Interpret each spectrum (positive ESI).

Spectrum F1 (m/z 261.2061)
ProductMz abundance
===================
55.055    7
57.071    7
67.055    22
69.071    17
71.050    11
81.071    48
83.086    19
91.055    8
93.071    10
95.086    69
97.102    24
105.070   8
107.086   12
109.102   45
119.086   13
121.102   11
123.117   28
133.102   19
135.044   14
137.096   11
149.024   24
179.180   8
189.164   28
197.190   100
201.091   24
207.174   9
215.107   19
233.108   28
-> Likely formula C14H28O4 ([M+H]+, ion C14H29O4+). RT 852 s.
Structure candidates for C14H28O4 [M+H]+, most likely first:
0.43 2,14-dihydroxytetradecanoic acid, O=C(O)C(O)CCCCCCCCCCCCO
0.57 something else
Assigned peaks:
55.055 = C4H7+
57.071 = C4H9+
67.055 = C5H7+ (loss of C9H22O4)
69.071 = C5H9+ (loss of C9H20O4)
71.050 = C4H7O+ (loss of C10H22O3)
81.071 = C6H9+ (loss of C8H20O4)
83.086 = C6H11+ (loss of C8H18O4)
91.055 = C7H7+ (loss of C7H22O4)
93.071 = C7H9+ (loss of C7H20O4)
95.086 = C7H11+ (loss of C7H18O4)
97.102 = C7H13+ (loss of C7H16O4)
105.070 = C8H9+ (loss of C6H20O4)
107.086 = C8H11+ (loss of C6H18O4)
109.102 = C8H13+ (loss of C6H16O4)
119.086 = C9H11+ (loss of C5H18O4)
121.102 = C9H13+ (loss of C5H16O4)
123.117 = C9H15+ (loss of C5H14O4)
133.102 = C10H13+ (loss of C4H16O4)
137.096 = C9H13O+ (loss of C5H16O3)
179.180 = C13H23+ (loss of CH6O4)
189.164 = C14H21+ (loss of H8O4)
197.190 = C13H25O+ (loss of CH2O2 + H2O)
207.174 = C14H23O+ (loss of 3 H2O)

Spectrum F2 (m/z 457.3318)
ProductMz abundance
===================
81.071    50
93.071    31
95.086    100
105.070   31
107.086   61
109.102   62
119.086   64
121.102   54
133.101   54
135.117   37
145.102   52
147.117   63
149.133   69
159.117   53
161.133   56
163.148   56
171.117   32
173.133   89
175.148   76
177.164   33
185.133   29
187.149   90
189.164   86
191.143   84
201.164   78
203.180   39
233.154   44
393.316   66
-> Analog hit: Asiatic Acid | CC1CCC2(C(=O)O)CCC3(C)C(=CCC4C5(C)CC(O)C(O)C(C)(CO)C5CCC43C)C2C1C | [M+H-H2O]+ | delta -14.0157 | -CH2. That gives C29H45O4+. The scaffold is a hypothesis. RT 855 s.
Assigned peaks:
81.071 = C6H9+
93.071 = C7H9+
95.086 = C7H11+
105.070 = C8H9+
107.086 = C8H11+
109.102 = C8H13+
119.086 = C9H11+
121.102 = C9H13+
133.101 = C10H13+
135.117 = C10H15+
145.102 = C11H13+
147.117 = C11H15+
149.133 = C11H17+
159.117 = C12H15+
161.133 = C12H17+
163.148 = C12H19+
171.117 = C13H15+
173.133 = C13H17+
175.148 = C13H19+
177.164 = C13H21+
185.133 = C14H17+
187.149 = C14H19+
189.164 = C14H21+
191.143 = C13H19O+
201.164 = C15H21+
203.180 = C15H23+
233.154 = C15H21O2+
393.316 = C28H41O+ (loss of CH2O2 + H2O)

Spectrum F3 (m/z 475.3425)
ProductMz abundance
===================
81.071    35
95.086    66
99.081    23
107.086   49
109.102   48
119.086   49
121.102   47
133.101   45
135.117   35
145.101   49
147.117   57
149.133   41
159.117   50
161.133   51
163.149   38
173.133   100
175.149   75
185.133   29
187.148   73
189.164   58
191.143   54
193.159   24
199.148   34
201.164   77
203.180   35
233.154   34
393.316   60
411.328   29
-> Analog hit: ilexgeninA | CC1CCC2(C(=O)O)CCC3(C)C(=CCC4C5(C)CCC(O)C(C)(C(=O)O)C5CCC43C)C2C1(C)O | [M+H]+ | delta -27.9949 | -CO. Formula C29H46O5, [M+H]+. The link is tentative. RT 856 s.
Assigned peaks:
81.071 = C6H9+
95.086 = C7H11+
107.086 = C8H11+
109.102 = C8H13+
119.086 = C9H11+
121.102 = C9H13+
133.101 = C10H13+
135.117 = C10H15+
145.101 = C11H13+
147.117 = C11H15+
149.133 = C11H17+
159.117 = C12H15+
161.133 = C12H17+
163.149 = C12H19+
173.133 = C13H17+
175.149 = C13H19+
185.133 = C14H17+
187.148 = C14H19+
189.164 = C14H21+
191.143 = C13H19O+
193.159 = C13H21O+
199.148 = C15H19+
201.164 = C15H21+
393.316 = C28H41O+ (loss of CH6O4)
411.328 = C28H43O2+ (loss of CH2O2 + H2O)

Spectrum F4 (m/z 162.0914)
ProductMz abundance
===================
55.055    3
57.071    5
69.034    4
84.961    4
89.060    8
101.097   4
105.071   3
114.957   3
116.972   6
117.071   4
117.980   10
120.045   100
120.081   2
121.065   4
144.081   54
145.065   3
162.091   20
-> Likely formula C10H11NO ([M+H]+, ion C10H12NO+). RT 856 s.
Assigned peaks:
57.071 = C4H9+ (loss of C6H3NO)
120.045 = C7H6NO+ (loss of C3H6)
144.081 = C10H10N+ (loss of H2O)
162.091 = C10H12NO+ precursor

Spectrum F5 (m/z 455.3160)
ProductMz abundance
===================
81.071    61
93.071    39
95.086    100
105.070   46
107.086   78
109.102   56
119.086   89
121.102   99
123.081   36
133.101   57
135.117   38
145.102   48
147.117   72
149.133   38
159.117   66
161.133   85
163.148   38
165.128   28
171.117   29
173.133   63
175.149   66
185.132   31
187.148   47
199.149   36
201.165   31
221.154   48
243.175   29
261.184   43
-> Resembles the [M+H-H2O]+ spectrum of enoxolone (CC1(C(=O)O)CCC2(C)CCC3(C)C(=CC(=O)C4C5(C)CCC(O)C(C)(C)C5CCC43C)C2C1, m/z 453.3363); the precursor differs by +O -CH2. Ion formula C29H43O4+. Treat the relationship as a lead only. RT 860 s.
Assigned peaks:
81.071 = C6H9+
93.071 = C7H9+
95.086 = C7H11+
105.070 = C8H9+
107.086 = C8H11+
109.102 = C8H13+
119.086 = C9H11+
121.102 = C9H13+
123.081 = C8H11O+
133.101 = C10H13+
135.117 = C10H15+
145.102 = C11H13+
147.117 = C11H15+
149.133 = C11H17+
159.117 = C12H15+
161.133 = C12H17+
163.148 = C12H19+
165.128 = C11H17O+
171.117 = C13H15+
173.133 = C13H17+
175.149 = C13H19+
185.132 = C14H17+
187.148 = C14H19+
199.149 = C15H19+
201.165 = C15H21+

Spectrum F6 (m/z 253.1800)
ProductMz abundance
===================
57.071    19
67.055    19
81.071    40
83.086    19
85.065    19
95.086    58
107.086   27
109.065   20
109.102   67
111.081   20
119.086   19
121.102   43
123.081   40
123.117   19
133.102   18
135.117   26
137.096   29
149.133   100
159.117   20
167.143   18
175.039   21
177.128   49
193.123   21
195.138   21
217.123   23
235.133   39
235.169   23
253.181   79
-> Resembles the [M+H]+ spectrum of b-Caryophyllene oxide (C=C1CCC2OC2(C)CCC2C1CC2(C)C, m/z 221.1900); the precursor differs by +O2. That gives C15H24O3 ([M+H]+). The formula is firmer than the structure. RT 861 s.
Assigned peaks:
57.071 = C4H9+ (loss of C11H16O3)
67.055 = C5H7+ (loss of C10H18O3)
81.071 = C6H9+ (loss of C9H16O3)
83.086 = C6H11+ (loss of C9H14O3)
85.065 = C5H9O+ (loss of C10H16O2)
95.086 = C7H11+ (loss of C8H14O3)
107.086 = C8H11+ (loss of C7H14O3)
109.065 = C7H9O+ (loss of C8H16O2)
109.102 = C8H13+ (loss of C7H12O3)
111.081 = C7H11O+ (loss of C8H14O2)
119.086 = C9H11+ (loss of C6H14O3)
121.102 = C9H13+ (loss of C6H12O3)
123.081 = C8H11O+ (loss of C7H14O2)
123.117 = C9H15+ (loss of C6H10O3)
133.102 = C10H13+ (loss of C5H12O3)
135.117 = C10H15+ (loss of C5H10O3)
137.096 = C9H13O+ (loss of C6H12O2)
149.133 = C11H17+ (loss of C4H8O3)
159.117 = C12H15+ (loss of C3H10O3)
193.123 = C12H17O2+ (loss of C3H8O)
195.138 = C12H19O2+ (loss of C3H6O)
235.169 = C15H23O2+ (loss of H2O)
253.181 = C15H25O3+ precursor

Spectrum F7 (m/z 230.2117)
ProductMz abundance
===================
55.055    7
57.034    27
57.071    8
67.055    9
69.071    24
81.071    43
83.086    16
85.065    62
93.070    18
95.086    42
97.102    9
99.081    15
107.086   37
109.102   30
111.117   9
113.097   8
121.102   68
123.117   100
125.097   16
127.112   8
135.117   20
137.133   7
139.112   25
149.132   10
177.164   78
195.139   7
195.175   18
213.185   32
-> Ion formula C13H28NO2+; adduct and structure open. RT 873 s.
Assigned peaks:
55.055 = C4H7+ (loss of C9H21NO2)
57.034 = C3H5O+ (loss of C10H23NO)
57.071 = C4H9+ (loss of C9H19NO2)
67.055 = C5H7+ (loss of C8H21NO2)
69.071 = C5H9+ (loss of C8H19NO2)
81.071 = C6H9+ (loss of C7H19NO2)
83.086 = C6H11+ (loss of C7H17NO2)
85.065 = C5H9O+ (loss of C8H19NO)
93.070 = C7H9+ (loss of C6H19NO2)
95.086 = C7H11+ (loss of C6H17NO2)
97.102 = C7H13+ (loss of C6H15NO2)
99.081 = C6H11O+ (loss of C7H17NO)
107.086 = C8H11+ (loss of C5H17NO2)
109.102 = C8H13+ (loss of C5H15NO2)
111.117 = C8H15+ (loss of C5H13NO2)
113.097 = C7H13O+ (loss of C6H15NO)
121.102 = C9H13+ (loss of C4H15NO2)
123.117 = C9H15+ (loss of C4H13NO2)
125.097 = C8H13O+ (loss of C5H15NO)
127.112 = C8H15O+ (loss of C5H13NO)
135.117 = C10H15+ (loss of C3H13NO2)
137.133 = C10H17+ (loss of C3H11NO2)
149.132 = C11H17+ (loss of C2H11NO2)
177.164 = C13H21+ (loss of 2 H2O + NH3)
195.175 = C13H23O+ (loss of H2O + NH3)
213.185 = C13H25O2+ (loss of NH3)

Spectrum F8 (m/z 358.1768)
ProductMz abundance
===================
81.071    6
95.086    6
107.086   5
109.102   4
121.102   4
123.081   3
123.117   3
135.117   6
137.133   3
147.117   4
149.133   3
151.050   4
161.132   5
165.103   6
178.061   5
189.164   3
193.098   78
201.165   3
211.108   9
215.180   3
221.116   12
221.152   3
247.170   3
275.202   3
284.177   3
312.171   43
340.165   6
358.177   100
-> Likely formula C19H23N3O4 ([M+H]+, ion C19H24N3O4+). Class: Carboxylic acids and derivatives. RT 877 s.
Assigned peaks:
81.071 = C6H9+
95.086 = C7H11+
107.086 = C8H11+
109.102 = C8H13+
121.102 = C9H13+
135.117 = C10H15+
147.117 = C11H15+
149.133 = C11H17+
151.050 = C7H7N2O2+
161.132 = C12H17+ (loss of C7H7N3O4)
165.103 = C9H13N2O+ (loss of C10H11NO3)
178.061 = C8H8N3O2+ (loss of C11H16O2)
193.098 = C10H13N2O2+ (loss of C9H11NO2)
211.108 = C10H15N2O3+ (loss of C9H9NO)
221.116 = C11H15N3O2+•
284.177 = C17H22N3O+ (loss of C2H2O3)
312.171 = C18H22N3O2+ (loss of CH2O2)
340.165 = C19H22N3O3+ (loss of H2O)
358.177 = C19H24N3O4+ precursor

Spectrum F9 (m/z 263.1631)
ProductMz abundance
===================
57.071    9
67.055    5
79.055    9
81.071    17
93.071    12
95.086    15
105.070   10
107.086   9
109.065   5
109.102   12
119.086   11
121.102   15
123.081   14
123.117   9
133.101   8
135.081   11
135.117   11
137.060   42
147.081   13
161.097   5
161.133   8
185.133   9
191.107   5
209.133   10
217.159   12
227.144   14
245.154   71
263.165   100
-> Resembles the [M+H-2H2O]+ spectrum of FA 18:2;O3 (m/z 293.2111); the precursor differs by -C2H6. That gives C16H23O3+. The scaffold is a hypothesis. RT 887 s.
Assigned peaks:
67.055 = C5H7+ (loss of C11H16O3)
79.055 = C6H7+ (loss of C10H16O3)
81.071 = C6H9+ (loss of C10H14O3)
93.071 = C7H9+ (loss of C9H14O3)
95.086 = C7H11+ (loss of C9H12O3)
105.070 = C8H9+ (loss of C8H14O3)
107.086 = C8H11+ (loss of C8H12O3)
109.065 = C7H9O+ (loss of C9H14O2)
109.102 = C8H13+ (loss of C8H10O3)
119.086 = C9H11+ (loss of C7H12O3)
121.102 = C9H13+ (loss of C7H10O3)
123.081 = C8H11O+ (loss of C8H12O2)
123.117 = C9H15+ (loss of C7H8O3)
133.101 = C10H13+ (loss of C6H10O3)
135.081 = C9H11O+ (loss of C7H12O2)
135.117 = C10H15+ (loss of C6H8O3)
161.133 = C12H17+ (loss of C4H6O3)
209.133 = C16H17+ (loss of 3 H2O)
217.159 = C15H21O+ (loss of CH2O2)
227.144 = C16H19O+ (loss of 2 H2O)
245.154 = C16H21O2+ (loss of H2O)
263.165 = C16H23O3+ precursor

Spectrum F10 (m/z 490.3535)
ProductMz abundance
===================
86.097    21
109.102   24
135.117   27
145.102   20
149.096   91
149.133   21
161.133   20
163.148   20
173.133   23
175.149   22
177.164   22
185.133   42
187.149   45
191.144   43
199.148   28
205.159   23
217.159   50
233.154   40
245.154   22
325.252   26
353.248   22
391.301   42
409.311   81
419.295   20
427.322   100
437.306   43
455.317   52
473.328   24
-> Ion formula C29H48NO5+; adduct and structure open. RT 891 s.
Assigned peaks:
109.102 = C8H13+
135.117 = C10H15+
145.102 = C11H13+
149.096 = C10H13O+
149.133 = C11H17+
161.133 = C12H17+
163.148 = C12H19+
173.133 = C13H17+
175.149 = C13H19+
177.164 = C13H21+
185.133 = C14H17+
187.149 = C14H19+
191.144 = C13H19O+
199.148 = C15H19+
205.159 = C14H21O+
217.159 = C15H21O+
233.154 = C15H21O2+
245.154 = C16H21O2+
325.252 = C23H33O+ (loss of C6H15NO4)
391.301 = C28H39O+ (loss of CH9NO4)
409.311 = C28H41O2+ (loss of CH7NO3)
419.295 = C29H39O2+ (loss of H9NO3)
427.322 = C28H43O3+ (loss of CH5NO2)
437.306 = C29H41O3+ (loss of 2 H2O + NH3)
455.317 = C29H43O4+ (loss of H2O + NH3)
473.328 = C29H45O5+ (loss of NH3)

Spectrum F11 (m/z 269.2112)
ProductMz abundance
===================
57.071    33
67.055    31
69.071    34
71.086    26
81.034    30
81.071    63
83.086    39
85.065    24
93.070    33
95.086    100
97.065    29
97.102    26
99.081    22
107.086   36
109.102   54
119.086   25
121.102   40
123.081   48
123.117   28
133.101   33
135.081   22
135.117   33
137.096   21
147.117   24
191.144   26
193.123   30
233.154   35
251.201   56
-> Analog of FA 18:3;O; mass difference -26.0157, -C2H2. So [M+H]+ of C16H28O3. The link is tentative. RT 892 s.
Assigned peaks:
57.071 = C4H9+
67.055 = C5H7+
69.071 = C5H9+
71.086 = C5H11+ (loss of C11H18O3)
81.034 = C5H5O+ (loss of C11H24O2)
81.071 = C6H9+ (loss of C10H20O3)
83.086 = C6H11+ (loss of C10H18O3)
93.070 = C7H9+ (loss of C9H20O3)
95.086 = C7H11+ (loss of C9H18O3)
97.065 = C6H9O+ (loss of C10H20O2)
97.102 = C7H13+ (loss of C9H16O3)
99.081 = C6H11O+ (loss of C10H18O2)
107.086 = C8H11+ (loss of C8H18O3)
109.102 = C8H13+ (loss of C8H16O3)
119.086 = C9H11+ (loss of C7H18O3)
121.102 = C9H13+ (loss of C7H16O3)
123.081 = C8H11O+ (loss of C8H18O2)
123.117 = C9H15+ (loss of C7H14O3)
133.101 = C10H13+ (loss of C6H16O3)
135.117 = C10H15+ (loss of C6H14O3)
137.096 = C9H13O+ (loss of C7H16O2)
147.117 = C11H15+ (loss of C5H14O3)
251.201 = C16H27O2+ (loss of H2O)

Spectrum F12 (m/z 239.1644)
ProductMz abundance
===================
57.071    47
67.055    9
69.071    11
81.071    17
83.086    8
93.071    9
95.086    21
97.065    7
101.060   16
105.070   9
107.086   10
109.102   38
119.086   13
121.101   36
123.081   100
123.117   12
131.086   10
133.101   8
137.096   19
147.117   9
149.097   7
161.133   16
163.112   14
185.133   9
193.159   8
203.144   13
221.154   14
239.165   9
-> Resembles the [M+H]+ spectrum of 1-methyl-4-(6-methylhept-5-en-2-yl)-2,3-dioxabicyclo[2.2.2]oct-5-ene (CC(C)=CCCC(C)C12C=CC(C)(CC1)OO2, m/z 237.1849); the precursor differs by +O -CH2. Formula C14H22O3, [M+H]+. Treat the relationship as a lead only. RT 896 s.
Assigned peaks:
57.071 = C4H9+ (loss of C10H14O3)
67.055 = C5H7+ (loss of C9H16O3)
69.071 = C5H9+ (loss of C9H14O3)
81.071 = C6H9+ (loss of C8H14O3)
83.086 = C6H11+ (loss of C8H12O3)
93.071 = C7H9+ (loss of C7H14O3)
95.086 = C7H11+ (loss of C7H12O3)
97.065 = C6H9O+ (loss of C8H14O2)
105.070 = C8H9+ (loss of C6H14O3)
107.086 = C8H11+ (loss of C6H12O3)
109.102 = C8H13+ (loss of C6H10O3)
119.086 = C9H11+ (loss of C5H12O3)
121.101 = C9H13+ (loss of C5H10O3)
123.081 = C8H11O+ (loss of C6H12O2)
123.117 = C9H15+ (loss of C5H8O3)
131.086 = C10H11+ (loss of C4H12O3)
133.101 = C10H13+ (loss of C4H10O3)
137.096 = C9H13O+ (loss of C5H10O2)
147.117 = C11H15+ (loss of C3H8O3)
149.097 = C10H13O+ (loss of C4H10O2)
161.133 = C12H17+ (loss of C2H6O3)
163.112 = C11H15O+ (loss of C3H8O2)
193.159 = C13H21O+ (loss of CH2O2)
203.144 = C14H19O+ (loss of 2 H2O)
221.154 = C14H21O2+ (loss of H2O)
239.165 = C14H23O3+ precursor

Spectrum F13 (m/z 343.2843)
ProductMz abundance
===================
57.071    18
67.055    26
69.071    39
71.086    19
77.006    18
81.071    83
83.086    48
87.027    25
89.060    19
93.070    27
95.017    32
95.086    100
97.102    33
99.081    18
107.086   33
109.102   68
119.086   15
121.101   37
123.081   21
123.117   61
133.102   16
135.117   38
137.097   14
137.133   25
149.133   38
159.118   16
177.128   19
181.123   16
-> Level 3: related to FA 18:1;O2, with +C2H4 (+28.0313 Da). Likely C20H38O4, observed as [M+H]+. The link is tentative. RT 902 s.
Assigned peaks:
57.071 = C4H9+
67.055 = C5H7+
69.071 = C5H9+
71.086 = C5H11+
81.071 = C6H9+
83.086 = C6H11+
93.070 = C7H9+
95.086 = C7H11+
97.102 = C7H13+
99.081 = C6H11O+
107.086 = C8H11+
109.102 = C8H13+
119.086 = C9H11+
121.101 = C9H13+
123.117 = C9H15+
133.102 = C10H13+
135.117 = C10H15+
137.133 = C10H17+
149.133 = C11H17+ (loss of C9H22O4)
159.118 = C12H15+ (loss of C8H24O4)

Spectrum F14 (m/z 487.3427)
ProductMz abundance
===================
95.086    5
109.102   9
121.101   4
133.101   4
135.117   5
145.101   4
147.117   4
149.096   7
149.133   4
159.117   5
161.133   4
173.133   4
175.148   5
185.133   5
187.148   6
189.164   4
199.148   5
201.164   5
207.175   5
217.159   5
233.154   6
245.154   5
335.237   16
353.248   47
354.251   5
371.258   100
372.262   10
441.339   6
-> Ion formula C30H47O5+; adduct and structure open. RT 904 s.
Assigned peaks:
95.086 = C7H11+
109.102 = C8H13+
135.117 = C10H15+
145.101 = C11H13+
147.117 = C11H15+
149.096 = C10H13O+
159.117 = C12H15+
161.133 = C12H17+
173.133 = C13H17+
175.148 = C13H19+
185.133 = C14H17+
187.148 = C14H19+
189.164 = C14H21+
199.148 = C15H19+
201.164 = C15H21+
207.175 = C14H23O+
217.159 = C15H21O+
233.154 = C15H21O2+
245.154 = C16H21O2+
353.248 = C24H33O2+ (loss of C6H14O3)
371.258 = C24H35O3+ (loss of C6H12O2)
441.339 = C29H45O3+ (loss of CH2O2)

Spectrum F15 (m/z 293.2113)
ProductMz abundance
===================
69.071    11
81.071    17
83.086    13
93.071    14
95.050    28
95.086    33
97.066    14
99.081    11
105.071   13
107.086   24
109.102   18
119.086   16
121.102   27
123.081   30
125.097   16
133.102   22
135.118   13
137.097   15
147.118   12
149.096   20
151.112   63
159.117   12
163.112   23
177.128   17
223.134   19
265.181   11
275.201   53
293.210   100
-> No annotation. RT 913 s.

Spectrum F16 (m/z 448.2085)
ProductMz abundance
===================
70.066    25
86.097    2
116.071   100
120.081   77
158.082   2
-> Likely formula C22H29N3O7 ([M+H]+, ion C22H30N3O7+). RT 922 s.
Assigned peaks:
70.066 = C4H8N+
116.071 = C5H10NO2+
120.081 = C8H10N+

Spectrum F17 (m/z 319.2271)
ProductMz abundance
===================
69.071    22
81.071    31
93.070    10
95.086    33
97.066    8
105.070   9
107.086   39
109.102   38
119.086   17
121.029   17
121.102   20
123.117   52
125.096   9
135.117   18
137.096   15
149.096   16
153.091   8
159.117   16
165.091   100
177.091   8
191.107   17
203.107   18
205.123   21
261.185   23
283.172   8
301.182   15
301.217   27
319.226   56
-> No annotation. RT 923 s.

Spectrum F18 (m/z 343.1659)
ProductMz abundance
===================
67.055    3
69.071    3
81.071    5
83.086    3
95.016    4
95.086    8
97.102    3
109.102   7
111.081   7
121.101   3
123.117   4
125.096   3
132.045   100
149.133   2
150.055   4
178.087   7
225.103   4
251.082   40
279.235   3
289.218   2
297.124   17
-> Likely formula C19H22N2O4 ([M+H]+, ion C19H23N2O4+). RT 927 s.
Structure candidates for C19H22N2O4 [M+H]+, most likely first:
0.07 CCOC(=O)Nc1ccccc1Cc1ccccc1NC(=O)OCC
0.07 CCOC(=O)Nc1ccc(Cc2ccc(NC(=O)OCC)cc2)cc1
0.86 something else
Assigned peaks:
81.071 = C6H9+
95.086 = C7H11+
109.102 = C8H13+
111.081 = C7H11O+
123.117 = C9H15+
132.045 = C8H6NO+
178.087 = C10H12NO2+ (loss of C9H11NO2)
297.124 = C17H17N2O3+ (loss of C2H6O)

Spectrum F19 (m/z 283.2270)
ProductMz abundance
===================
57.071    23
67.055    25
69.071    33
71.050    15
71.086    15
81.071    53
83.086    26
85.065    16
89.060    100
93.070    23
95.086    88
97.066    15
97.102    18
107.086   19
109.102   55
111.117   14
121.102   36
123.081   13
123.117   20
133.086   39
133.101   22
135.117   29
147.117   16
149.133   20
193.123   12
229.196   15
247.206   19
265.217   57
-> Ion formula C17H31O3+; adduct and structure open. RT 934 s.
Assigned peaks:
57.071 = C4H9+
67.055 = C5H7+
69.071 = C5H9+
71.050 = C4H7O+
71.086 = C5H11+
81.071 = C6H9+
83.086 = C6H11+
85.065 = C5H9O+ (loss of C12H22O2)
93.070 = C7H9+ (loss of C10H22O3)
95.086 = C7H11+ (loss of C10H20O3)
97.066 = C6H9O+ (loss of C11H22O2)
97.102 = C7H13+ (loss of C10H18O3)
107.086 = C8H11+ (loss of C9H20O3)
109.102 = C8H13+ (loss of C9H18O3)
111.117 = C8H15+ (loss of C9H16O3)
121.102 = C9H13+ (loss of C8H18O3)
123.081 = C8H11O+ (loss of C9H20O2)
123.117 = C9H15+ (loss of C8H16O3)
133.101 = C10H13+ (loss of C7H18O3)
135.117 = C10H15+ (loss of C7H16O3)
147.117 = C11H15+ (loss of C6H16O3)
149.133 = C11H17+ (loss of C6H14O3)
229.196 = C17H25+ (loss of 3 H2O)
247.206 = C17H27O+ (loss of 2 H2O)
265.217 = C17H29O2+ (loss of H2O)

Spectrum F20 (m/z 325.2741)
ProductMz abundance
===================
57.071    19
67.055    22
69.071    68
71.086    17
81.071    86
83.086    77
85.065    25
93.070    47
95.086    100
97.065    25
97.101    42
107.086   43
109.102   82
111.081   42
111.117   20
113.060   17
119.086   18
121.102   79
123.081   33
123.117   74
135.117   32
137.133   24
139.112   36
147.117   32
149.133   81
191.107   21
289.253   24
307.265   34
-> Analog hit: FA 18:1 | [M+H]+ | delta +42.0106 | +C2H2O. Likely C20H36O3, observed as [M+H]+. The scaffold is a hypothesis. RT 937 s.
Assigned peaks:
57.071 = C4H9+
67.055 = C5H7+
69.071 = C5H9+
71.086 = C5H11+
81.071 = C6H9+
83.086 = C6H11+
85.065 = C5H9O+
93.070 = C7H9+
95.086 = C7H11+
97.065 = C6H9O+
97.101 = C7H13+
107.086 = C8H11+
109.102 = C8H13+
111.081 = C7H11O+
111.117 = C8H15+
113.060 = C6H9O2+
119.086 = C9H11+
121.102 = C9H13+
123.081 = C8H11O+
123.117 = C9H15+
135.117 = C10H15+ (loss of C10H22O3)
137.133 = C10H17+ (loss of C10H20O3)
139.112 = C9H15O+ (loss of C11H22O2)
147.117 = C11H15+ (loss of C9H22O3)
149.133 = C11H17+ (loss of C9H20O3)
289.253 = C20H33O+ (loss of 2 H2O)
307.265 = C20H35O2+ (loss of H2O)

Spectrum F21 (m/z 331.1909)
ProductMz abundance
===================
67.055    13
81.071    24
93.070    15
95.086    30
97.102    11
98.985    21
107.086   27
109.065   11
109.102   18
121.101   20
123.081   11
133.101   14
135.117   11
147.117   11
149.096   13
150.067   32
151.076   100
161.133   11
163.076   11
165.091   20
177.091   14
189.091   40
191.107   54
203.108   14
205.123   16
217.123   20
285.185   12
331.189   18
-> Ion formula C20H27O4+; adduct and structure open. RT 944 s.
Assigned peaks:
67.055 = C5H7+
81.071 = C6H9+
93.070 = C7H9+
95.086 = C7H11+
97.102 = C7H13+
107.086 = C8H11+
109.065 = C7H9O+
109.102 = C8H13+
121.101 = C9H13+
123.081 = C8H11O+
133.101 = C10H13+ (loss of C10H14O4)
135.117 = C10H15+ (loss of C10H12O4)
147.117 = C11H15+ (loss of C9H12O4)
149.096 = C10H13O+ (loss of C10H14O3)
150.067 = C9H10O2+•
151.076 = C9H11O2+ (loss of C11H16O2)
161.133 = C12H17+ (loss of C8H10O4)
163.076 = C10H11O2+ (loss of C10H16O2)
165.091 = C10H13O2+ (loss of C10H14O2)
177.091 = C11H13O2+ (loss of C9H14O2)
189.091 = C12H13O2+ (loss of C8H14O2)
191.107 = C12H15O2+ (loss of C8H12O2)
203.108 = C13H15O2+ (loss of C7H12O2)
205.123 = C13H17O2+ (loss of C7H10O2)
217.123 = C14H17O2+ (loss of C6H10O2)
285.185 = C19H25O2+ (loss of CH2O2)
331.189 = C20H27O4+ precursor

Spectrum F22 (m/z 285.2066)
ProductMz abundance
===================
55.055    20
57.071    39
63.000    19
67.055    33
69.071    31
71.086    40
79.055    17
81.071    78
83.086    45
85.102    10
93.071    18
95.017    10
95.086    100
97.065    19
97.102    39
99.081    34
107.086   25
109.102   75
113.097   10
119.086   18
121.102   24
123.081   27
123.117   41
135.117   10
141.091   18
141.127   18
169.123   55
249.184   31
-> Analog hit: FA 14:1 | [M+H]+ | delta +58.0055 | +C2H2O2. That gives C16H28O4 ([M+H]+). The scaffold is a hypothesis. RT 953 s.
Assigned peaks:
55.055 = C4H7+
57.071 = C4H9+
67.055 = C5H7+
69.071 = C5H9+
71.086 = C5H11+
79.055 = C6H7+
81.071 = C6H9+
83.086 = C6H11+
85.102 = C6H13+
93.071 = C7H9+ (loss of C9H20O4)
95.086 = C7H11+ (loss of C9H18O4)
97.065 = C6H9O+ (loss of C10H20O3)
97.102 = C7H13+ (loss of C9H16O4)
99.081 = C6H11O+ (loss of C10H18O3)
107.086 = C8H11+ (loss of C8H18O4)
109.102 = C8H13+ (loss of C8H16O4)
113.097 = C7H13O+ (loss of C9H16O3)
121.102 = C9H13+ (loss of C7H16O4)
123.117 = C9H15+ (loss of C7H14O4)
135.117 = C10H15+ (loss of C6H14O4)
141.091 = C8H13O2+ (loss of C8H16O2)
169.123 = C10H17O2+ (loss of C6H12O2)

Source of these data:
Organism: Mus musculus
Mass spectrometer: Q-Exactive
Study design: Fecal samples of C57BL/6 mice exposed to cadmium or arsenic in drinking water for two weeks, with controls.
Material: feces
Medium: drinking water
Time: 2 weeks exposure
Strain: C57BL/6
Method: nanoLC Q-Exactive positive DDA
Dataset: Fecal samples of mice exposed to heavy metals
